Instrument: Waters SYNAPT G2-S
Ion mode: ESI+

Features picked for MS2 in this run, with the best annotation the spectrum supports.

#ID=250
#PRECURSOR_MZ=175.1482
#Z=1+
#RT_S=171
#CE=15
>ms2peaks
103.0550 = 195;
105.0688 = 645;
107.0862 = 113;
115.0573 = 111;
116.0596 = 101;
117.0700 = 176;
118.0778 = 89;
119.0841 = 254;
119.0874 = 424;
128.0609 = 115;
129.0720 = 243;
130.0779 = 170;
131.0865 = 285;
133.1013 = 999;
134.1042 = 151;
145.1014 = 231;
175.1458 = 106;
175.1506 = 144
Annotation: The ion is C13H19+. (p = 0.99).
Fragment ions: m/z 145.1014 C11H13+ loss of C2H6; m/z 133.1013 C10H13+ loss of C3H6; m/z 131.0865 C10H11+ loss of C3H8; m/z 117.0700 C9H9+ loss of C4H10; m/z 107.0862 C8H11+ loss of C5H8; m/z 105.0688 C8H9+ loss of C5H10; m/z 103.0550 C8H7+ loss of C5H12

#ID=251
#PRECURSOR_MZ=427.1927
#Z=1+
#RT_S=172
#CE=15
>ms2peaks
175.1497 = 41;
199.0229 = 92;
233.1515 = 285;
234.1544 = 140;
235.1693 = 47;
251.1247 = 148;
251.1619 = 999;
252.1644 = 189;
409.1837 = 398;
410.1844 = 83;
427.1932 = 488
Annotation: Likely formula C19H32O9 ([M+Na]+, ion C19H32NaO9+). (p = 0.91).
Fragment ions: m/z 427.1932 C19H32NaO9+ precursor; m/z 409.1837 C19H30NaO8+ loss of H2O; m/z 251.1619 C13H24NaO3+; m/z 251.1247 C12H20NaO4+; m/z 235.1693 C15H23O2+; m/z 233.1515 C13H22NaO2+; m/z 175.1497 C13H19+

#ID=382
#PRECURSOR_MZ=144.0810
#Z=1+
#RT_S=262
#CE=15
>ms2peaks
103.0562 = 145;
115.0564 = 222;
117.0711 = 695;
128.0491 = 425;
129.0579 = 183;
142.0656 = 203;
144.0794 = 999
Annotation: The ion is C10H10N+. (p = 0.98).
Fragment ions: m/z 144.0794 C10H10N+ precursor; m/z 128.0491 C9H6N+ loss of CH4; m/z 117.0711 C9H9+ loss of HCN
